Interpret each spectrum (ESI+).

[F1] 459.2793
{133.0857, 46} "C6H13O3+"|{133.8732, 6}|{150.0864, 6}|{177.1122, 50} "C8H17O4+"|{196.9984, 18}|{219.1210, 6} "C10H19O5+"|{221.1385, 33} "C10H21O5+"|{239.1490, 12} "C10H23O6+"|{265.1637, 34} "C12H25O6+ (loss of C8H18O5)"|{283.1742, 11} "C12H27O7+ (loss of C8H16O4)"|{309.1905, 26} "C14H29O7+ (loss of C6H14O4)"|{327.1997, 21} "C14H31O8+ (loss of C6H12O3)"|{353.2158, 28} "C16H33O8+ (loss of C4H10O3)"|{371.2271, 73} "C16H35O9+ (loss of C4H8O2)"|{397.2453, 9}|{415.2528, 100} "C18H39O10+ (loss of C2H4O)"
-> Level 3: C20H42O11 | [M+H]+ | decaethylene glycol or isomer | OCCOCCOCCOCCOCCOCCOCCOCCOCCOCCO. (Organic oxygen compounds / Organooxygen compounds). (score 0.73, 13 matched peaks). Elutes at 3.8 min.

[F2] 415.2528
{109.9941, 12}|{132.1091, 5}|{133.0856, 90} "C6H13O3+"|{137.1097, 6}|{156.9073, 5}|{175.0981, 7}|{177.1115, 65} "C8H17O4+"|{196.9969, 11}|{208.9321, 5}|{221.1376, 38} "C10H21O5+ (loss of C8H18O5)"|{222.0074, 5}|{239.1487, 15} "C10H23O6+ (loss of C8H16O4)"|{255.8971, 7}|{265.1635, 23} "C12H25O6+ (loss of C6H14O4)"|{283.1744, 21} "C12H27O7+ (loss of C6H12O3)"|{309.1909, 17} "C14H29O7+ (loss of C4H10O3)"|{327.2005, 70} "C14H31O8+ (loss of C4H8O2)"|{328.2010, 6}|{330.1372, 5}|{345.4044, 5}|{371.2265, 100} "C16H35O9+ (loss of C2H4O)"
-> Tentative: Nonaethylene glycol (C18H38O10, [M+H]+), OCCOCCOCCOCCOCCOCCOCCOCCOCCO, or a close isomer. (Organic oxygen compounds / Organooxygen compounds). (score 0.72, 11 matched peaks) May be an in-source fragment of F1. Elutes at 3.8 min.

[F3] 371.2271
{105.1283, 5}|{109.9941, 12}|{124.9103, 5}|{133.0855, 100} "C6H13O3+"|{177.1116, 89} "C8H17O4+ (loss of C8H18O5)"|{196.9987, 15}|{221.1378, 25} "C10H21O5+ (loss of C6H14O4)"|{221.9420, 5}|{239.1482, 13} "C10H23O6+ (loss of C6H12O3)"|{240.2935, 6}|{265.1638, 20} "C12H25O6+ (loss of C4H10O3)"|{271.2349, 4}|{283.1754, 62} "C12H27O7+ (loss of C4H8O2)"|{309.1871, 8}|{327.2005, 70} "C14H31O8+ (loss of C2H4O)"
-> The ion is C16H35O9+. Class: Organooxygen compounds. Estimated probability 1.00. Elutes at 3.8 min.

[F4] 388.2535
{105.1069, 5}|{109.9946, 16}|{132.0633, 7}|{133.0855, 100} "C6H13O3+"|{155.1168, 7}|{177.1116, 73} "C8H17O4+"|{196.9960, 15}|{197.0696, 7}|{221.1370, 24}|{228.0738, 8}|{239.1473, 10} "C10H23O6+ (loss of C6H15NO3)"|{243.7672, 6}|{264.2220, 6}|{265.1640, 29}|{283.1743, 69} "C12H27O7+ (loss of C4H11NO2)"|{309.1911, 10} "C14H29O7+ (loss of C2H9NO2)"|{318.9494, 5}|{327.2000, 77} "C14H31O8+ (loss of C2H7NO)"|{328.8783, 7}|{353.2173, 37} "C16H33O8+ (loss of H2O + NH3)"
-> The ion is C16H38NO9+. Another ion of the same compound would help confirm this. Estimated probability 0.91. Elutes at 3.8 min.

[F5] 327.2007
{81.9380, 4}|{89.0590, 26} "C4H9O2+"|{93.9442, 4}|{109.9942, 14}|{120.1304, 5}|{133.0856, 100} "C6H13O3+ (loss of C8H18O5)"|{133.1300, 4}|{154.9303, 5}|{164.9158, 5}|{177.1120, 29} "C8H17O4+ (loss of C6H14O4)"|{196.9977, 13}|{208.0984, 6}|{221.1376, 18} "C10H21O5+ (loss of C4H10O3)"|{239.1488, 32} "C10H23O6+ (loss of C4H8O2)"|{251.7516, 4}|{282.1369, 41}|{283.1742, 33} "C12H27O7+ (loss of C2H4O)"|{286.2854, 5}
-> [M+H]+ of C14H30O8: heptaethylene glycol, OCCOCCOCCOCCOCCOCCOCCO. Class: Organooxygen compounds. Estimated probability 0.92. Elutes at 3.9 min.
Chance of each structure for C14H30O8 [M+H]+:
- heptaethylene glycol, OCCOCCOCCOCCOCCOCCOCCO: 0.92
- something else: 0.08

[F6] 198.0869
{84.9591, 5}|{98.9686, 4}|{105.1297, 4}|{109.9983, 13} "C3N3O2+ (loss of C5H12O)"|{110.0708, 55} "C5H8N3+ histidine immonium"|{150.0476, 4}|{152.0815, 100} "C7H10N3O+ (loss of CH2O2)"|{156.0764, 26} "C6H10N3O2+ (loss of C2H2O)"|{171.7930, 6}
-> [M+H]+ of C8H11N3O3: N-Acetylhistidine, CC(=O)NC(Cc1cnc[nH]1)C(=O)O. Estimated probability 0.90. Elutes at 7.5 min.
Chance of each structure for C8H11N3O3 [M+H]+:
- N-Acetylhistidine, CC(=O)NC(Cc1cnc[nH]1)C(=O)O: 0.90
- something else: 0.10

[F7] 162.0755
{67.9089, 4}|{67.9223, 4}|{82.9799, 5}|{84.0333, 3}|{84.0437, 11} "C4H6NO+ (loss of C2H6O3)"|{109.9989, 10}|{115.0351, 4}|{116.0701, 55} "C5H10NO2+ (loss of CH2O2)"|{123.0402, 4}|{130.0494, 100} "C5H8NO3+ (loss of CH4O)"
-> Ion C6H12NO4+, likely [M+H]+ of C6H11NO4; structure open. Class: Carboxylic acids and derivatives. Estimated probability 0.99. Elutes at 8.4 min.
Chance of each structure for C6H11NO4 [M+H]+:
- Glutamic acid gamma methyl ester, COC(=O)CCC(N)C(=O)O: 0.32
- something else: 0.68

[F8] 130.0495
{61.0166, 5}|{84.0438, 100} "C4H6NO+ (loss of CH2O2)"|{103.8947, 6}|{109.9986, 13}|{130.0495, 52} "C5H8NO3+ (precursor)"
-> Ion C5H8NO3+, likely [M+H]+ of C5H7NO3; structure open. Estimated probability 0.93. Elutes at 8.5 min.
Chance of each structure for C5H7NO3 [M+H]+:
- Pyroglutamic acid, O=C1CCC(C(=O)O)N1: 0.27
- something else: 0.73

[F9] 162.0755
{60.9240, 3}|{61.9835, 4}|{71.8863, 3}|{84.0434, 15} "C4H6NO+ (loss of C2H6O3)"|{87.9266, 4}|{102.0544, 92} "C4H8NO2+ (loss of C2H4O2)"|{109.9989, 10}|{116.0702, 67} "C5H10NO2+ (loss of CH2O2)"|{120.0652, 15} "C4H10NO3+ (loss of C2H2O)"|{123.9120, 4}|{130.0494, 100} "C5H8NO3+ (loss of CH4O)"|{135.8931, 4}
-> Ion C6H12NO4+, likely [M+H]+ of C6H11NO4; structure open. Estimated probability 0.98. Elutes at 8.7 min.

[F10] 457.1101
{168.8477, 3}|{181.2274, 3}|{196.9987, 9}|{243.0870, 8}|{257.9303, 3}|{323.1119, 9}|{338.3904, 4}|{341.1229, 35}|{359.1339, 60} "C17H19N4O5+ (loss of H3PO4)"|{396.0945, 39} "C16H19N3O7P+ (loss of CH3NO2)"|{414.1037, 9}|{421.0898, 100} "C17H18N4O7P+ (loss of 2 H2O)"
-> Level 2: flavin mononucleotide | C17H21N4O9P | [M+H]+ | Cc1cc2nc3c(O)nc(=O)nc-3n(CC(O)C(O)C(O)COP(=O)(O)O)c2cc1C Regioisomers cannot be ruled out by MS2. Belongs to Nucleosides, nucleotides, and analogues > Flavin nucleotides. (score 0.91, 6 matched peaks). Elutes at 9.0 min.

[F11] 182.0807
{110.0012, 6}|{114.0245, 2}|{119.0486, 30} "C8H7O+ (loss of CH5NO2)"|{123.0435, 32} "C7H7O2+ (loss of C2H5NO)"|{136.0752, 100} "C8H10NO+ tyrosine immonium"|{147.0435, 77} "C9H7O2+ (loss of H2O + NH3)"|{167.8807, 3}|{167.9170, 2}
-> [M+H]+ of C9H11NO3: Tyrosine, NC(Cc1ccc(O)cc1)C(=O)O. Estimated probability 0.93. Elutes at 10.2 min.
Chance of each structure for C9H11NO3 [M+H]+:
- Tyrosine, NC(Cc1ccc(O)cc1)C(=O)O: 0.93
- something else: 0.07

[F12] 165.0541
{63.0759, 5}|{69.9839, 6}|{101.9057, 5}|{110.0016, 14}|{119.0487, 94} "C8H7O+ (loss of CH2O2)"|{123.0436, 100} "C7H7O2+ (loss of C2H2O)"
-> The ion is C9H9O3+. Estimated probability 0.97. Elutes at 10.3 min.

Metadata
Source: Schizosaccharomyces pombe
Mass spectrometer: LTQ Orbitrap Classic (Thermo Scientific)
Material: cell extract
Study: MetaboLights MTBLS316 - GNPS Specific biomarkers for stochastic division patterns and starvation-induced quiescence under limited glucose levels in fission yeast
Tags: Schizosaccharomyces pombe
